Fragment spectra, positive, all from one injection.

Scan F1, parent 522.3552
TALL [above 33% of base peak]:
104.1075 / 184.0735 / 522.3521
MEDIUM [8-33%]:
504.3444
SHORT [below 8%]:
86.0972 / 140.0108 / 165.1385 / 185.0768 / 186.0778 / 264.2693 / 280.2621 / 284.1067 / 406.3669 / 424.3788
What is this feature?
Lipid: LPC 18:1 (C26H52NO7P, [M+H]+). Observed at 11.4 min.
Peak assignments: 104.1075: C5H14NO+ | 504.3444: C26H51NO6P+ | 522.3521: C26H53NO7P+ precursor

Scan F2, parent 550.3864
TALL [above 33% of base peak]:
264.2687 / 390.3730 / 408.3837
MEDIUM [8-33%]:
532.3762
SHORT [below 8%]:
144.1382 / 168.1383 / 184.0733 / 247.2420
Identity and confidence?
Likely formula C28H56NO7P ([M+H]+, ion C28H57NO7P+). Likely class: Organic phosphoric acids and derivatives. Estimated probability 0.97. Observed at 12.7 min.
Peak assignments: 168.1383: C10H18NO+ | 264.2687: C18H34N+ | 390.3730: C26H48NO+ | 408.3837: C26H50NO2+ | 532.3762: C28H55NO6P+
Structure candidates for C28H56NO7P [M+H]+, most likely first: CCCCCCCCCCCCCC=CC(O)C(COP(=O)(O)OCCO)NC(=O)CCCCCCC (in silico), p=0.13 | other, p=0.87

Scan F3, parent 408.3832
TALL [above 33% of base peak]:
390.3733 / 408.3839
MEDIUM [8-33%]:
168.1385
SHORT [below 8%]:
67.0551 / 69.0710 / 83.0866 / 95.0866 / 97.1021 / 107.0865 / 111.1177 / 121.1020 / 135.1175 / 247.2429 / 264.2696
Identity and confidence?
Composition C26H50NO2+; not identified further. Estimated probability 0.99. Observed at 12.9 min.
Peak assignments: 168.1385: C10H18NO+ | 390.3733: C26H48NO+ | 408.3839: C26H50NO2+ precursor

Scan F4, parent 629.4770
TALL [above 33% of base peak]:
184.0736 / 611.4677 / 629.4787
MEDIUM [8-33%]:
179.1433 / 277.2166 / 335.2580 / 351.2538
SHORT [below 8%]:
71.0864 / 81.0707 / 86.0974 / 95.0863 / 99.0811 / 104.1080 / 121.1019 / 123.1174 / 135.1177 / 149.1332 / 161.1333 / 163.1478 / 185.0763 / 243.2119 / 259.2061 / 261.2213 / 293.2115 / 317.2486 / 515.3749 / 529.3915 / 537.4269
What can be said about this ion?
Formula only (level 4): ion C39H65O6+; adduct uncertain. Observed at 13.4 min.
Peak assignments: 179.1433: C12H19O+ | 261.2213: C18H29O+ | 277.2166: C18H29O2+ | 293.2115: C18H29O3+ | 335.2580: C21H35O3+ | 351.2538: C21H35O4+ | 515.3749: C32H51O5+ | 611.4677: C39H63O5+ | 629.4787: C39H65O6+ precursor

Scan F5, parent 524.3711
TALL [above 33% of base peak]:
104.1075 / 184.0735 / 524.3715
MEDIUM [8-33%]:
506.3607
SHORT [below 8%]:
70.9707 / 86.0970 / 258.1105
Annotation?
lysophosphatidylcholine; LPC 18:0; C26H54NO7P; [M+H]+. Observed at 12.4 min.
Peak assignments: 104.1075: C5H14NO+ | 506.3607: C26H53NO6P+ | 524.3715: C26H55NO7P+ precursor

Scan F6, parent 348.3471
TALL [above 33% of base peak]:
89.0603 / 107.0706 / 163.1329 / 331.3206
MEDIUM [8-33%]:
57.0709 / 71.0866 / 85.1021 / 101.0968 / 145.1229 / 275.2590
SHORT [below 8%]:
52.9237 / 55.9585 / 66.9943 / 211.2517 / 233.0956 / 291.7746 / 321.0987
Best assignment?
Likely formula C20H42O3 ([M+NH4]+, ion C20H46NO3+). Likely class: Organooxygen compounds. Estimated probability 0.95. Observed at 14.4 min.
Peak assignments: 57.0709: C4H9+ | 71.0866: C5H11+ | 85.1021: C6H13+ | 101.0968: C6H13O+ | 107.0706: C4H11O3+ | 145.1229: C8H17O2+ | 163.1329: C8H19O3+ | 275.2590: C16H35O3+ | 331.3206: C20H43O3+
Structure candidates for C20H42O3 [M+NH4]+, most likely first: 1-[2-(2-butoxyethoxy)ethoxy]dodecane, CCCCCCCCCCCCOCCOCCOCCCC, p=0.44 | other, p=0.56

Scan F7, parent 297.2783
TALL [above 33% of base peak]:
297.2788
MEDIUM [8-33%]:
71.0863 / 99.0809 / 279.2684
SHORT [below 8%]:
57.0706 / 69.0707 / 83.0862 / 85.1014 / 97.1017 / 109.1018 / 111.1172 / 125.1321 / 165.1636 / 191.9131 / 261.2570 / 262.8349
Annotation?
Composition C19H37O2+; not identified further. Estimated probability 0.99. Observed at 13.0 min.
Peak assignments: 57.0706: C4H9+ | 69.0707: C5H9+ | 71.0863: C5H11+ | 83.0862: C6H11+ | 85.1014: C6H13+ | 97.1017: C7H13+ | 99.0809: C6H11O+ | 111.1172: C8H15+ | 165.1636: C12H21+ | 279.2684: C19H35O+ | 297.2788: C19H37O2+ precursor
Structure candidates for C19H36O2 [M+H]+, most likely first: nonadecane-6,8-dione, CCCCCCCCCCCC(=O)CC(=O)CCCCC, p=0.18 | other, p=0.82

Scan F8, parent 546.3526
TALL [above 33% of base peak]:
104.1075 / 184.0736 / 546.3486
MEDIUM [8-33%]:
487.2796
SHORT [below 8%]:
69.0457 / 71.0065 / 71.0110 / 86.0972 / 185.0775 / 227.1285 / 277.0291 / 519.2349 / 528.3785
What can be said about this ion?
Composition C26H54NNaO7P+; not identified further. Likely class: Glycerophospholipids. Another ion of the same compound would help confirm this. Estimated probability 0.98. Observed at 12.6 min.
Peak assignments: 71.0110: CH4NaO2+ | 86.0972: C5H12N+ | 104.1075: C5H14NO+ | 487.2796: C23H45NaO7P+ | 546.3486: C26H54NNaO7P+ precursor

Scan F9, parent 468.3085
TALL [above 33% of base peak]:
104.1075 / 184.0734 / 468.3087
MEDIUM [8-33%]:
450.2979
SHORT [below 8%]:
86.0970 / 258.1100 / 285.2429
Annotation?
lysophosphatidylcholine; LPC 14:0; C22H46NO7P; [M+H]+. Observed at 9.0 min.
Peak assignments: 104.1075: C5H14NO+ | 450.2979: C22H45NO6P+ | 468.3087: C22H47NO7P+ precursor

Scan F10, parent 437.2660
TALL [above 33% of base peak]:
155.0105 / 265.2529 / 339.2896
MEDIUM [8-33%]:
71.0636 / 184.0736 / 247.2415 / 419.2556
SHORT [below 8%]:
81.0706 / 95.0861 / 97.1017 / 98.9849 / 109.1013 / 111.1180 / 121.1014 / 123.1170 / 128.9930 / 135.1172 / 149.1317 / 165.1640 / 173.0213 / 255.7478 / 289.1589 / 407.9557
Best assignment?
Tentative: LPA 18:1 (C21H41O7P, [M+H]+). Compound class: lysophosphatidic acid. Observed at 11.5 min.
Peak assignments: 81.0706: C6H9+ | 95.0861: C7H11+ | 97.1017: C7H13+ | 98.9849: H4O4P+ | 109.1013: C8H13+ | 111.1180: C8H15+ | 121.1014: C9H13+ | 123.1170: C9H15+ | 135.1172: C10H15+ | 155.0105: C3H8O5P+ | 173.0213: C3H10O6P+ | 265.2529: C18H33O+ | 339.2896: C21H39O3+

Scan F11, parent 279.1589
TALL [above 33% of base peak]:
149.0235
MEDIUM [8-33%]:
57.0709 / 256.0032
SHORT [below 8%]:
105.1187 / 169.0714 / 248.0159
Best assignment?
Likely formula C16H22O4 ([M+H]+, ion C16H23O4+). Likely class: Benzene and substituted derivatives. Estimated probability 0.95. Observed at 14.0 min.
Peak assignments: 57.0709: C4H9+ | 149.0235: C8H5O3+
Structure candidates for C16H22O4 [M+H]+, most likely first: Dibutyl phthalate, CCCCOC(=O)c1ccccc1C(=O)OCCCC, p=0.30 | Diisobutyl phthalate, CC(C)COC(=O)c1ccccc1C(=O)OCC(C)C, p=0.14 | MEHP, CCCCC(CC)COC(=O)c1ccccc1C(=O)O, p=0.05 | other, p=0.51

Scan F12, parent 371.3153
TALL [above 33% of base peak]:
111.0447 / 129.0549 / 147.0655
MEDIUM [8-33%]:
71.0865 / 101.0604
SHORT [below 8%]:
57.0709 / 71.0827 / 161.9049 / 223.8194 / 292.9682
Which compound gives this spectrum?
Putatively Di(2-ethylhexyl) adipate (C22H42O4, [M+H]+): CCCCC(CC)COC(=O)CCCCC(=O)OCC(CC)CCCC. Class: Lipids and lipid-like molecules > Fatty Acyls. Observed at 14.4 min.
Peak assignments: 57.0709: C4H9+ (*CCCC) | 71.0865: C5H11+ | 101.0604: C5H9O2+ | 111.0447: C6H7O2+ | 129.0549: C6H9O3+ | 147.0655: C6H11O4+

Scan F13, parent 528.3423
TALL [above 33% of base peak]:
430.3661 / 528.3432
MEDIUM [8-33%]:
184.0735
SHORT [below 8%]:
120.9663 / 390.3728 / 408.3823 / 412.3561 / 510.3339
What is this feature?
Lipid CerP 26:1;O2 (C26H52NO6P, [M+Na]+); chains and positions are not fixed. Estimated probability 0.97. Observed at 13.5 min.
Peak assignments: 408.3823: C24H51NNaO2+ | 430.3661: C26H49NNaO2+ | 528.3432: C26H52NNaO6P+ precursor

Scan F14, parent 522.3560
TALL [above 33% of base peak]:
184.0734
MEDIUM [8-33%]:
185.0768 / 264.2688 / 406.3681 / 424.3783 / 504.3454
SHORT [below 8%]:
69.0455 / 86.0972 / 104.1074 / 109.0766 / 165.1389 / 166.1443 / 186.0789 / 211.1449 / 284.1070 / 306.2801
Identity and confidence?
Composition C26H53NO7P+; not identified further. Likely class: Glycerophospholipids. Estimated probability 1.00. Observed at 11.9 min.
Peak assignments: 264.2688: C18H34N+ | 306.2801: C20H36NO+ | 424.3783: C26H50NO3+ | 504.3454: C26H51NO6P+

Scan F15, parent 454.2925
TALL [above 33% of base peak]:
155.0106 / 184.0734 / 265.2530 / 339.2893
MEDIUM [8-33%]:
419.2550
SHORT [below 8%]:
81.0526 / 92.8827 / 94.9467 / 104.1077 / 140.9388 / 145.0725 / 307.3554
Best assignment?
Fragments are those of a lysophosphatidylcholine. Mass fits LPC 13:0, C21H44NO7P, as [M+H]+. Observed at 11.9 min.
Peak assignments: 104.1077: C5H14NO+ | 155.0106: C3H8O5P+ | 265.2530: C18H33O+

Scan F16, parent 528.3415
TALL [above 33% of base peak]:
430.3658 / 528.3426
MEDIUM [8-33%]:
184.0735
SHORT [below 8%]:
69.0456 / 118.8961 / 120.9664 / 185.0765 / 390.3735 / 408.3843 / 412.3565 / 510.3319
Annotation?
Lipid CerP 26:1;O2 (C26H52NO6P, [M+Na]+); chains and positions are not fixed. Estimated probability 0.97. Observed at 13.0 min.
Peak assignments: 430.3658: C26H49NNaO2+ | 528.3426: C26H52NNaO6P+ precursor

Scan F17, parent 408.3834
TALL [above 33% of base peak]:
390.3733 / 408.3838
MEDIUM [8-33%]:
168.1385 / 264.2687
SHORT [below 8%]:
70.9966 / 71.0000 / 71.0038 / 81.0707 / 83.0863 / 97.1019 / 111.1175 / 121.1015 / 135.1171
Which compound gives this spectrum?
Composition C26H50NO2+; not identified further. Estimated probability 0.99. Observed at 13.4 min.
Peak assignments: 168.1385: C10H18NO+ | 264.2687: C18H34N+ | 390.3733: C26H48NO+ | 408.3838: C26H50NO2+ precursor

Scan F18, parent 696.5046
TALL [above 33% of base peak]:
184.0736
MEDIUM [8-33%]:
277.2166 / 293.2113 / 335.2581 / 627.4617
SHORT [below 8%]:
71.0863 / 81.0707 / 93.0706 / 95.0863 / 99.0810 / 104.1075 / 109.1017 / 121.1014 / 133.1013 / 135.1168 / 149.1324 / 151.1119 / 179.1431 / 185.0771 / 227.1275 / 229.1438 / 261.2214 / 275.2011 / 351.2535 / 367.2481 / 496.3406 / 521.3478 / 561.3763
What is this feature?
Not annotated. Observed at 12.5 min.

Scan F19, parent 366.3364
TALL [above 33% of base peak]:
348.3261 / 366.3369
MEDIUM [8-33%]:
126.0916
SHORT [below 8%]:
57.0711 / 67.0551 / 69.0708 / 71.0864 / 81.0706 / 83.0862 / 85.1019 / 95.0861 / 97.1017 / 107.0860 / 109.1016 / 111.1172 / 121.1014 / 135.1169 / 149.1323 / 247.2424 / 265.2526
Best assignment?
Composition C23H44NO2+; not identified further. Estimated probability 0.99. Observed at 11.3 min.
Peak assignments: 83.0862: C6H11+ | 97.1017: C7H13+ | 111.1172: C8H15+ | 121.1014: C9H13+ | 126.0916: C7H12NO+ | 135.1169: C10H15+ | 348.3261: C23H42NO+ | 366.3369: C23H44NO2+ precursor

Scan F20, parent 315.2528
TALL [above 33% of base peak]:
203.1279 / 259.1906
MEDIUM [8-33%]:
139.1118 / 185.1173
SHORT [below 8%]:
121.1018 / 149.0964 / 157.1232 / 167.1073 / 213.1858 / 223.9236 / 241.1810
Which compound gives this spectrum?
[M+H]+ of Dibutyl sebacate (C18H34O4); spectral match. CCCCOC(=O)CCCCCCCCC(=O)OCCCC. Compound class: Lipids and lipid-like molecules > Fatty Acyls. Observed at 11.9 min.
Peak assignments: 121.1018: C9H13+ | 139.1118: C9H15O+ | 149.0964: C10H13O+ | 157.1232: C9H17O2+ (*CCCCC(=O)OCCCC) | 167.1073: C10H15O2+ | 185.1173: C10H17O3+ | 203.1279: C10H19O4+ | 241.1810: C14H25O3+ (*C(=O)CCCCCCCCC(=O)OCCCC) | 259.1906: C14H27O4+ (*OC(=O)CCCCCCCCC(=O)OCCCC)

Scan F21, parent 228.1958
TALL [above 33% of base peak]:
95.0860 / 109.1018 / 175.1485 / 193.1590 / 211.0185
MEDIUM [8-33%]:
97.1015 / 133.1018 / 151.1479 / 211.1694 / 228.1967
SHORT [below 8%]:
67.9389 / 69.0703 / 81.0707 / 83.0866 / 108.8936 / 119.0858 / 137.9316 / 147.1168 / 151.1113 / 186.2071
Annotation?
Composition C13H26NO2+; not identified further. Estimated probability 1.00. Observed at 13.6 min.
Peak assignments: 69.0703: C5H9+ | 81.0707: C6H9+ | 83.0866: C6H11+ | 95.0860: C7H11+ | 97.1015: C7H13+ | 109.1018: C8H13+ | 119.0858: C9H11+ | 133.1018: C10H13+ | 147.1168: C11H15+ | 151.1113: C10H15O+ | 151.1479: C11H19+ | 175.1485: C13H19+ | 193.1590: C13H21O+ | 211.1694: C13H23O2+ | 228.1967: C13H26NO2+ precursor

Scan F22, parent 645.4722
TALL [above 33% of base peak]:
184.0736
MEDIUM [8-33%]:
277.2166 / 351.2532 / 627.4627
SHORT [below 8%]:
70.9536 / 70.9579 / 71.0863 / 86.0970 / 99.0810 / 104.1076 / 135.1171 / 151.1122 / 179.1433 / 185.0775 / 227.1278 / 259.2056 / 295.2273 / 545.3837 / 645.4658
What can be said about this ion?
Formula only (level 4): C39H64O7, [M+H]+. Observed at 13.4 min.
Peak assignments: 179.1433: C12H19O+ | 277.2166: C18H29O2+ | 351.2532: C21H35O4+ | 545.3837: C33H53O6+ | 627.4627: C39H63O6+

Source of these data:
Instrument: Q Exactive
Material: lipid standard mix
Method: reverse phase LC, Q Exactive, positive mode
Run type: standard
Title: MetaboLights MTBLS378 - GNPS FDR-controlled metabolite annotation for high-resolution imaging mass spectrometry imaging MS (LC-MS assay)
